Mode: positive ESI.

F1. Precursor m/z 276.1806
STRONG, >30%: [276.180 [C13H26NO5+ precursor]	216.160 [C11H22NO3+ (loss of C2H4O2)]]
MEDIUM, 10-30%: [217.163	198.149 [C11H20NO2+ (loss of C2H6O3)]]
WEAK, <10%: [258.169	86.096	84.081	72.045	70.065	62.060]
What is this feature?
C13H26NO5+; most likely C13H25NO5 as [M+H]+. No structure assigned. tR 1.8 min.

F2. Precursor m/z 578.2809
STRONG, >30%: [578.279 [C25H41N5NaO9+ precursor]]
MEDIUM, 10-30%: [481.227	338.168]
WEAK, <10%: [560.267 [C25H39N5NaO8+ (loss of H2O)]	534.252 [C23H37N5NaO8+ (loss of C2H4O)]	482.230	437.199 [C18H30N4NaO7+ (loss of C7H11NO2)]	384.175	334.174	294.141	285.106	267.095 [C10H16N2NaO5+]	239.100	237.121	235.104	223.069 [C8H12N2NaO4+]	138.052 [C5H9NNaO2+]	136.076 [C8H10NO+]	130.087 [C6H12NO2+]	129.102 [C6H13N2O+]	120.081 [C8H10N+]	116.071 [C5H10NO2+]	110.071 [C5H8N3+]	86.097 [C5H12N+]	84.081 [C5H10N+]	84.044 [C4H6NO+]	72.081 [C4H10N+]	70.065 [C4H8N+]]
What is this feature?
C25H41N5NaO9+; most likely C25H41N5O9 as [M+Na]+. No structure assigned. tR 1.8 min.

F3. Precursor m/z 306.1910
STRONG, >30%: [306.190 [C14H28NO6+ precursor]	246.170 [C12H24NO4+ (loss of C2H4O2)]	228.159 [C12H22NO3+ (loss of C2H6O3)]]
MEDIUM, 10-30%: [288.180 [C14H26NO5+ (loss of H2O)]	270.169 [C14H24NO4+ (loss of 2 H2O)]	252.159 [C14H22NO3+ (loss of 3 H2O)]	247.173	210.149 [C12H20NO2+ (loss of C2H8O4)]	209.117 [C12H17O3+ (loss of C2H11NO3)]	149.096 [C10H13O+ (loss of C4H15NO5)]	144.065 [C6H10NO3+ (loss of C8H18O3)]	132.065 [C5H10NO3+ (loss of C9H18O3)]	131.085 [C10H11+ (loss of C4H17NO6)]	62.060 [C2H8NO+]]
WEAK, <10%: [229.163	226.180 [C13H24NO2+ (loss of CH4O4)]	191.106 [C12H15O2+ (loss of C2H13NO4)]	163.112 [C11H15O+ (loss of C3H13NO5)]	145.101 [C11H13+ (loss of C3H15NO6)]	114.055 [C5H8NO2+ (loss of C9H20O4)]	110.071	107.085 [C8H11+ (loss of C6H17NO6)]	98.060 [C5H8NO+]	86.096 [C5H12N+]	85.065 [C5H9O+]	84.081 [C5H10N+]	72.045 [C3H6NO+]	70.065 [C4H8N+]]
Identity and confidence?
C14H28NO6+; most likely C14H27NO6 as [M+H]+. No structure assigned. tR 1.8 min.

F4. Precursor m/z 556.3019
STRONG, >30%: [213.123 [C10H17N2O3+]	70.065 [C4H8N+]]
MEDIUM, 10-30%: [227.103 [C10H15N2O4+]	209.092 [C10H13N2O3+]	116.071 [C5H10NO2+]	74.060 [C3H8NO+]	72.081 [C4H10N+]]
WEAK, <10%: [344.182	326.172 [C15H24N3O5+]	298.175	230.113	214.127	167.081	159.113	129.102	86.096 [C5H12N+]	84.081]
Annotation?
C25H42N5O9+; most likely C25H41N5O9 as [M+H]+. No structure assigned. Likely class: Polypeptides. tR 1.8 min.
Chance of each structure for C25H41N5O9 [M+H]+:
CC(=O)NC(C(=O)NC(C(=O)NC(C(=O)N1CCCC1C(=O)N1CCCC1C(=O)O)C(C)C)C(C)O)C(C)O (in silico), p=0.20
not listed, p=0.80

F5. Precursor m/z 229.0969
STRONG, >30%: [229.097 [C13H13N2O2+ precursor]	183.092 [C12H11N2+ (loss of CH2O2)]]
MEDIUM, 10-30%: [184.095]
WEAK, <10%: [188.070 [C11H10NO2+ (loss of C2H3N)]	146.060 [C9H8NO+ (loss of C4H5NO)]	116.070	110.071	86.097	84.081	72.081	70.065 [C4H8N+ (loss of C9H5NO2)]]
What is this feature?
Tentative composition C13H13N2O2+. tR 1.9 min.
Chance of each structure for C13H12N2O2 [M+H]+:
CC1=NC(C(=O)O)Cc2c1[nH]c1ccccc21, p=0.32
not listed, p=0.68

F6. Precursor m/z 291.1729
STRONG, >30%: [274.201	132.084 [C6H14NS+ (loss of C7H13NO3)]	112.087	86.096 [C5H12N+]	84.081 [C5H10N+]	70.065 [C4H8N+]]
MEDIUM, 10-30%: [291.172 [C13H27N2O3S+ precursor]	256.191	230.140	195.137 [C12H19O2+ (loss of CH8N2OS)]	120.081 [C8H10N+ (loss of C5H17NO3S)]	118.086 [C5H12NO2+ (loss of C8H15NOS)]	110.071	81.070 [C6H9+]	72.081 [C4H10N+]	62.060 [C2H8NO+]]
WEAK, <10%: [274.107	244.191 [C13H26NO3+ (loss of HNS)]	209.117	162.055	130.086 [C6H12NO2+ (loss of C7H15NOS)]	129.102 [C6H13N2O+ (loss of C7H14O2S)]	116.071 [C5H10NO2+ (loss of C8H17NOS)]	107.086 [C8H11+ (loss of C5H16N2O3S)]	95.085 [C7H11+ (loss of C6H16N2O3S)]	93.070 [C7H9+ (loss of C6H18N2O3S)]	88.039 [C3H6NO2+]	69.070 [C5H9+]]
What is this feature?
C13H27N2O3S+; most likely C13H26N2O3S as [M+H]+. No structure assigned. Likely class: Carboxylic acids and derivatives. tR 1.9 min.

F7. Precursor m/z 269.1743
STRONG, >30%: [269.174 [C15H25O4+ precursor]	251.164 [C15H23O3+ (loss of H2O)]	233.153 [C15H21O2+ (loss of 2 H2O)]	179.107]
MEDIUM, 10-30%: [234.157	215.143 [C15H19O+ (loss of 3 H2O)]	205.159 [C14H21O+ (loss of CH2O2 + H2O)]	193.122 [C12H17O2+ (loss of C3H8O2)]	191.143 [C13H19O+ (loss of C2H6O3)]	187.148 [C14H19+ (loss of CH6O4)]	175.112 [C12H15O+ (loss of C3H10O3)]	173.132 [C13H17+ (loss of C2H8O4)]	163.148 [C12H19+ (loss of C3H6O4)]	151.112 [C10H15O+ (loss of C5H10O3)]	147.117 [C11H15+ (loss of C4H10O4)]	135.080 [C9H11O+ (loss of C6H14O3)]	133.101	119.085 [C9H11+ (loss of C6H14O4)]	109.101 [C8H13+ (loss of C7H12O4)]	107.085 [C8H11+ (loss of C7H14O4)]	105.070 [C8H9+ (loss of C7H16O4)]	95.085 [C7H11+ (loss of C8H14O4)]	93.070 [C7H9+ (loss of C8H16O4)]	81.070 [C6H9+ (loss of C9H16O4)]]
WEAK, <10%: [207.138 [C13H19O2+ (loss of C2H6O2)]	149.132 [C11H17+ (loss of C4H8O4)]	149.096 [C10H13O+ (loss of C5H12O3)]	145.101 [C11H13+ (loss of C4H12O4)]]
Best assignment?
Level 3: related to the [M+H-H2O]+ ion of Dihydroartemisinin, CC1CCC2C(C)C(O)OC3OC4(C)CCC1C32OO4, with +H2 (+2.0157 Da). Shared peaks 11, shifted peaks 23. That gives C15H25O4+. The scaffold is a hypothesis. tR 1.9 min.

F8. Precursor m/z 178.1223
STRONG, >30%: [178.123 [C11H16NO+ precursor]	119.049 [C8H7O+ (loss of C3H9N)]]
MEDIUM, 10-30%: [91.054 [C7H7+ (loss of C4H9NO)]	58.066 [C3H8N+ (loss of C8H8O)]]
WEAK, <10%: [146.961	145.028	133.101	131.031	128.951	127.032	120.053	119.086	92.057	67.055	59.073]
Annotation?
Ion formula C11H16NO+; adduct and structure open. Likely class: Benzene and substituted derivatives. tR 1.9 min.
Chance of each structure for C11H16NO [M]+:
(3-formylphenyl)methyl-trimethylazanium, C[N+](C)(C)Cc1cccc(C=O)c1, p=0.34
(2-formylphenyl)methyl-trimethylazanium, C[N+](C)(C)Cc1ccccc1C=O, p=0.27
trimethyl(phenacyl)azanium, C[N+](C)(C)CC(=O)c1ccccc1, p=0.16
(4-formylphenyl)methyl-trimethylazanium, C[N+](C)(C)Cc1ccc(C=O)cc1, p=0.04
not listed, p=0.19

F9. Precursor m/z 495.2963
STRONG, >30%: [495.296 [C28H39N4O4+ precursor]]
MEDIUM, 10-30%: [466.270 [C27H36N3O4+ (loss of CH3N)]	155.118 [C8H15N2O+]	112.112 [C7H14N+]	100.076 [C5H10NO+]	84.081 [C5H10N+]]
WEAK, <10%: [479.272	478.269 [C28H36N3O4+ (loss of NH3)]	467.273	453.256	452.255 [C26H34N3O4+ (loss of C2H5N)]	421.212 [C25H29N2O4+ (loss of C3H10N2)]	350.176 [C22H24NO3+ (loss of C6H15N3O)]	324.159 [C20H22NO3+ (loss of C8H17N3O)]	271.096 [C16H15O4+]	253.086 [C16H13O3+]	225.091 [C15H13O2+]	213.091 [C14H13O2+]	171.149 [C9H19N2O+]	129.139 [C7H17N2+]	113.071 [C5H9N2O+]	98.096 [C6H12N+]	98.060 [C5H8NO+]	86.097 [C5H12N+]	72.081 [C4H10N+]	70.065 [C4H8N+]	58.066 [C3H8N+]	56.050 [C3H6N+]]
What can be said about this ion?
C28H39N4O4+; most likely C28H38N4O4 as [M+H]+. No structure assigned. Likely class: Macrolactams. tR 2.0 min.
Chance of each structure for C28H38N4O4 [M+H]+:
O=C1CC2NCCCNCCCCN(CCCN1)C(=O)CCc1ccc(O)c(c1)Oc1ccc2cc1 (in silico), p=0.18
not listed, p=0.82

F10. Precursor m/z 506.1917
STRONG, >30%: [315.133 [C17H19N2O4+ (loss of C10H9NO3)]	269.128 [C16H17N2O2+]]
MEDIUM, 10-30%: [478.197 [C26H28N3O6+ (loss of CO)]	316.137	298.106 [C17H16NO4+]	254.117 [C16H16NO2+]	252.102 [C16H14NO2+]	136.076 [C8H10NO+]	119.073 [C8H9N+•]]
WEAK, <10%: [489.165	479.200	462.173	461.170 [C26H25N2O6+ (loss of CH3NO)]	433.176	432.191	299.109	280.096	270.133	256.097	255.121	176.071	162.055	146.060 [C9H8NO+]	135.068	134.060	120.081	86.097	70.065]
Identity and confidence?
C27H28N3O7+; most likely C27H27N3O7 as [M+H]+. No structure assigned. tR 2.0 min.
Chance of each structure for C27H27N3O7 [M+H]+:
NC1Cc2ccc(O)c(c2)Oc2ccc(cc2)CC(C(=O)O)NC(=O)C(Cc2ccc(O)cc2)NC1=O (in silico), p=0.14
NC1Cc2ccc(cc2)Oc2cc(ccc2O)CC(C(=O)O)N=C(O)C(Cc2ccc(O)cc2)N=C1O (in silico), p=0.03
not listed, p=0.83

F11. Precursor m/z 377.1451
STRONG, >30%: [377.145 [C17H21N4O6+ precursor]	243.087]
MEDIUM, 10-30%: [244.091	86.097	70.065	69.034 [C4H5O+]]
WEAK, <10%: [359.134 [C17H19N4O5+ (loss of H2O)]	295.212	216.077 [C11H10N3O2+ (loss of C6H11NO4)]	200.082 [C11H10N3O+ (loss of C6H11NO5)]	185.092	172.087 [C10H10N3+]	136.076	130.086	120.081	118.086	116.071	110.071	104.053	99.044 [C5H7O2+]	84.081	81.034 [C5H5O+]	75.044 [C3H7O2+]	72.081	71.049 [C4H7O+]	71.013 [C3H3O2+]	61.029 [C2H5O2+]	57.034 [C3H5O+]]
Identity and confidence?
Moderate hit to Riboflavin, c12cc(C)c(C)cc1n(CC(O)C(O)C(O)CO)c1nc(=O)nc(O)c-1n2; C17H20N4O6 as [M+H]+. The formula is firmer than the structure. Class: Organoheterocyclic compounds > Pteridines and derivatives. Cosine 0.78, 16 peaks. tR 2.0 min.

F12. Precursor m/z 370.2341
STRONG, >30%: [370.234 [C18H32N3O5+ precursor]	110.071 [C5H8N3+]]
MEDIUM, 10-30%: [324.228 [C17H30N3O3+ (loss of CH2O2)]	156.077 [C6H10N3O2+]]
WEAK, <10%: [328.185	326.244 [C17H32N3O3+ (loss of CO2)]	325.235	282.181 [C14H24N3O3+ (loss of C4H8O2)]	254.150 [C12H20N3O3+ (loss of C6H12O2)]	157.081	136.075	130.086	120.081	113.071	112.087 [C5H10N3+]	111.074	95.085	95.060 [C5H7N2+]	86.096 [C5H12N+]	84.081 [C5H10N+]	83.060 [C4H7N2+]	72.081 [C4H10N+]	70.065 [C4H8N+]]
Best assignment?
Tentative composition C18H32N3O5+. Likely class: Carboxylic acids and derivatives. tR 2.0 min.

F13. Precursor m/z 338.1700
STRONG, >30%: [338.166	320.160 [C16H22N3O4+ (loss of H2O)]	302.149 [C16H20N3O3+ (loss of 2 H2O)]	136.051 [C6H6N3O+]	86.097 [C5H12N+]]
MEDIUM, 10-30%: [321.165	303.153	176.046 [C8H6N3O2+ (loss of C8H18O3)]	150.066 [C7H8N3O+ (loss of C9H16O4)]	148.051 [C7H6N3O+ (loss of C9H18O4)]	120.081 [C8H10N+]	110.071 [C5H8N3+]	84.081 [C5H10N+]	72.081 [C4H10N+]	70.065 [C4H8N+]]
WEAK, <10%: [284.138 [C16H18N3O2+ (loss of 3 H2O)]	274.155 [C15H20N3O2+ (loss of CH2O2 + H2O)]	244.166	152.057	147.113 [C6H15N2O2+ (loss of C10H9NO3)]	143.118 [C7H15N2O+ (loss of C9H9NO4)]	137.023 [C7H5O3+]	136.075 [C8H10NO+]	130.086 [C6H12NO2+]	129.102 [C6H13N2O+]	116.070 [C5H10NO2+]	69.070 [C5H9+]	55.055 [C4H7+]]
Which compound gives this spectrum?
Ion formula C16H24N3O5+; adduct and structure open. tR 2.1 min.

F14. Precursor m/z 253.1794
STRONG, >30%: [235.169 [C15H23O2+ (loss of H2O)]	223.169 [C14H23O2+ (loss of CH2O)]	217.159 [C15H21O+ (loss of 2 H2O)]	191.143 [C13H19O+ (loss of C2H6O2)]	175.148 [C13H19+ (loss of C2H6O3)]	119.085 [C9H11+ (loss of C6H14O3)]	109.101 [C8H13+ (loss of C7H12O3)]	107.085 [C8H11+ (loss of C7H14O3)]	95.085 [C7H11+ (loss of C8H14O3)]	81.070 [C6H9+ (loss of C9H16O3)]]
MEDIUM, 10-30%: [253.179 [C15H25O3+ precursor]	236.173	224.173	199.148 [C15H19+ (loss of 3 H2O)]	189.164 [C14H21+ (loss of CH2O2 + H2O)]	173.132 [C13H17+ (loss of C2H8O3)]	163.148 [C12H19+ (loss of C3H6O3)]	151.112 [C10H15O+ (loss of C5H10O2)]	147.117 [C11H15+ (loss of C4H10O3)]	135.117 [C10H15+ (loss of C5H10O3)]	133.101	123.117 [C9H15+ (loss of C6H10O3)]	121.101	105.070 [C8H9+ (loss of C7H16O3)]	97.065 [C6H9O+ (loss of C9H16O2)]	93.070 [C7H9+ (loss of C8H16O3)]	69.070 [C5H9+ (loss of C10H16O3)]	67.055 [C5H7+ (loss of C10H18O3)]]
What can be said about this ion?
Ion formula C15H25O3+; adduct and structure open. tR 2.1 min.

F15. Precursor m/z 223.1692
STRONG, >30%: [109.101 [C8H13+ (loss of C6H10O2)]	107.085 [C8H11+ (loss of C6H12O2)]	95.085 [C7H11+ (loss of C7H12O2)]	81.070 [C6H9+ (loss of C8H14O2)]]
MEDIUM, 10-30%: [223.169 [C14H23O2+ precursor]	165.055	163.148 [C12H19+ (loss of C2H4O2)]	123.117 [C9H15+ (loss of C5H8O2)]	121.101	93.070 [C7H9+ (loss of C7H14O2)]	67.055 [C5H7+ (loss of C9H16O2)]	58.066]
WEAK, <10%: [205.159 [C14H21O+ (loss of H2O)]	200.973	187.148 [C14H19+ (loss of 2 H2O)]	178.122	177.164 [C13H21+ (loss of CH2O2)]	164.152	161.132	121.065 [C8H9O+ (loss of C6H14O)]	119.085	119.049 [C8H7O+ (loss of C6H16O)]	99.080 [C6H11O+ (loss of C8H12O)]	96.089	91.054 [C7H7+ (loss of C7H16O2)]	84.081	83.086 [C6H11+ (loss of C8H12O2)]	79.054 [C6H7+ (loss of C8H16O2)]]
Best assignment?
Ion formula C14H23O2+; adduct and structure open. tR 2.1 min.
Chance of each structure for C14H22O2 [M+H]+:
14-methyl-1-oxacyclotetradeca-3,5-dien-2-one, CC1CCCCCCCC=CC=CC(=O)O1, p=0.05
13-ethyl-1-oxacyclotrideca-6,9-dien-2-one, CCC1CCC=CCC=CCCCC(=O)O1, p=0.04
not listed, p=0.91

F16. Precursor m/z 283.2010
STRONG, >30%: [283.201 [C15H27N2O3+ precursor]	237.196 [C14H25N2O+ (loss of CH2O2)]	84.081 [C5H10N+ (loss of C10H17NO3)]	82.065 [C5H8N+]]
MEDIUM, 10-30%: [219.186 [C14H23N2+ (loss of CH2O2 + H2O)]	154.123 [C9H16NO+ (loss of C6H11NO2)]	130.086 [C6H12NO2+ (loss of C9H15NO)]]
WEAK, <10%: [238.199	220.189	202.159 [C14H20N+ (loss of CH7NO3)]	168.138	156.138 [C9H18NO+ (loss of C6H9NO2)]	98.060 [C5H8NO+ (loss of C10H19NO2)]	86.096	85.084	83.069	72.081	70.065 [C4H8N+]]
Best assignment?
Ion formula C15H27N2O3+; adduct and structure open. Likely class: Carboxylic acids and derivatives. tR 2.1 min.

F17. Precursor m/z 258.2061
STRONG, >30%: [258.206 [C14H28NO3+ precursor]	240.196 [C14H26NO2+ (loss of H2O)]]
WEAK, <10%: [241.199	222.186 [C14H24NO+ (loss of 2 H2O)]	211.133	198.149	193.122	175.111	167.107	157.101	149.096	147.117 [C11H15+ (loss of C3H13NO3)]	133.101	131.085	123.081	121.101	107.085	107.049 [C7H7O+ (loss of C7H21NO2)]	105.070	95.086 [C7H11+ (loss of C7H17NO3)]	91.054	86.096 [C5H12N+ (loss of C9H16O3)]	84.081 [C5H10N+ (loss of C9H18O3)]	81.070 [C6H9+ (loss of C8H19NO3)]	72.081 [C4H10N+ (loss of C10H18O3)]	71.049	70.065 [C4H8N+ (loss of C10H20O3)]	67.055 [C5H7+ (loss of C9H21NO3)]]
Identity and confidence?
C14H28NO3+; most likely C14H27NO3 as [M+H]+. No structure assigned. tR 2.2 min.
Chance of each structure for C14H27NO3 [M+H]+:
CC1NC(CCCCCCCC(=O)O)CCC1O, p=0.14
not listed, p=0.86

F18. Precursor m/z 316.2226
STRONG, >30%: [157.134 [C8H17N2O+ (loss of C7H13NO3)]	86.096 [C5H12N+]]
MEDIUM, 10-30%: [185.128 [C9H17N2O2+ (loss of C6H13NO2)]	70.065 [C4H8N+]]
WEAK, <10%: [245.186	186.132	163.076	158.137	149.060 [C9H9O2+ (loss of C6H21N3O2)]	132.102 [C6H14NO2+ (loss of C9H16N2O2)]	130.086	129.074	128.071 [C6H10NO2+ (loss of C9H20N2O2)]	123.044	120.081 [C8H10N+ (loss of C7H20N2O4)]	116.071	110.071	87.100	84.081 [C5H10N+]	84.044	72.081 [C4H10N+]	69.070]
What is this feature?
C15H30N3O4+; most likely C15H29N3O4 as [M+H]+. No structure assigned. tR 2.2 min.
Chance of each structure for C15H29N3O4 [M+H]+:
Ala-Ile-Ile, CCC(C)C(NC(=O)C(NC(=O)C(C)N)C(C)CC)C(=O)O, p=0.08
Ala-Ile-Leu, CCC(C)C(NC(=O)C(C)N)C(=O)NC(CC(C)C)C(=O)O, p=0.06
Ala-Leu-Ile, CCC(C)C(NC(=O)C(CC(C)C)NC(=O)C(C)N)C(=O)O, p=0.05
Ala-Leu-Leu, CC(C)CC(NC(=O)C(CC(C)C)NC(=O)C(C)N)C(=O)O, p=0.03
not listed, p=0.78

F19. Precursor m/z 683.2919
STRONG, >30%: [313.118 [C17H17N2O4+]	303.133 [C16H19N2O4+]	206.081 [C11H12NO3+]	204.065 [C11H10NO3+]	182.081 [C9H12NO3+]	174.055 [C10H8NO2+]	164.071 [C9H10NO2+]	140.071 [C7H10NO2+]	122.060 [C7H8NO+]]
MEDIUM, 10-30%: [345.144 [C18H21N2O5+]	331.128	285.123 [C16H17N2O3+]	213.123 [C10H17N2O3+]	182.050 [C8H10N2OS+•]	158.081 [C7H12NO3+]	136.076 [C8H10NO+]	86.096 [C5H12N+]	70.065 [C4H8N+]]
WEAK, <10%: [346.148	321.144	314.121	287.138 [C16H19N2O3+]	243.112 [C14H15N2O2+]	205.068	192.065 [C10H10NO3+]	165.074	84.081 [C5H10N+]	84.045 [C4H6NO+]]
Identity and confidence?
Formula only (level 4): ion C25H51N2O17S+; adduct uncertain. tR 2.2 min.

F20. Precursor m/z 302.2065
STRONG, >30%: [143.118 [C7H15N2O+ (loss of C7H13NO3)]	86.096 [C5H12N+]]
MEDIUM, 10-30%: [171.113 [C8H15N2O2+ (loss of C6H13NO2)]	162.055 [C9H8NO2+ (loss of C5H20N2O2)]	132.102 [C6H14NO2+ (loss of C8H14N2O2)]	116.071 [C5H10NO2+ (loss of C9H18N2O2)]	75.056 [C2H7N2O+]]
WEAK, <10%: [293.173	280.183	257.180	256.192	239.169	221.117	195.091	189.123 [C8H17N2O3+ (loss of C6H11NO)]	144.122	142.086 [C7H12NO2+ (loss of C7H16N2O2)]	129.102	121.065 [C8H9O+ (loss of C6H19N3O3)]	120.081 [C8H10N+ (loss of C6H18N2O4)]	110.071 [C5H8N3+ (loss of C9H20O4)]	107.049	98.060	87.100	84.081 [C5H10N+]	72.081	70.065 [C4H8N+]	69.070 [C5H9+]]
Which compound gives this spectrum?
C14H28N3O4+; most likely C14H27N3O4 as [M+H]+. No structure assigned. tR 2.2 min.
Chance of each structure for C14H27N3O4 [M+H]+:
Gly-Ile-Ile, CCC(C)C(NC(=O)C(NC(=O)CN)C(C)CC)C(=O)O, p=0.17
Gly-Leu-Ile, CCC(C)C(NC(=O)C(CC(C)C)NC(=O)CN)C(=O)O, p=0.05
Gly-Ile-Leu, CCC(C)C(NC(=O)CN)C(=O)NC(CC(C)C)C(=O)O, p=0.04
not listed, p=0.74

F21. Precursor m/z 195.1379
STRONG, >30%: [135.117 [C10H15+ (loss of C2H4O2)]]
MEDIUM, 10-30%: [136.120	93.070 [C7H9+ (loss of C5H10O2)]	79.054 [C6H7+ (loss of C6H12O2)]]
WEAK, <10%: [195.138 [C12H19O2+ precursor]	177.127 [C12H17O+ (loss of H2O)]	159.117	149.132 [C11H17+ (loss of CH2O2)]	139.075	135.044	133.101	131.085	125.060 [C7H9O2+ (loss of C5H10)]	107.086 [C8H11+ (loss of C4H8O2)]	95.085	91.054	83.049	81.070	67.055	58.066	57.070]
Annotation?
Ion formula C12H19O2+; adduct and structure open. tR 2.2 min.

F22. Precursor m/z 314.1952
STRONG, >30%: [128.071 [C6H10NO2+ (loss of C10H18O3)]]
MEDIUM, 10-30%: [100.076 [C5H10NO+]]
WEAK, <10%: [314.192	305.126	287.116	268.190 [C15H26NO3+ (loss of CH2O2)]	190.107	188.071	184.060	130.086 [C6H12NO2+ (loss of C10H16O3)]	129.074	126.055 [C6H8NO2+ (loss of C10H20O3)]	86.096 [C5H12N+]	84.081 [C5H10N+]	72.081	70.065 [C4H8N+]]
Which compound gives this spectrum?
Ion formula C16H28NO5+; adduct and structure open. tR 2.2 min.

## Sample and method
Species: Mus musculus
MS platform: Q Exactive
Preparation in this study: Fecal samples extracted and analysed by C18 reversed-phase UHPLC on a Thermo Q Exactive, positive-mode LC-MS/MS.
Treatment: control (no sleep disruption)
Latitude and longitude as deposited: 42.06 N, 87.67 W
Strain: C57BL/6N
Medium: regular chow diet
Time: before sleep disruption
Method: C18 RP UHPLC, Q Exactive, positive mode
Material: feces
Project: ONR MouseStudy
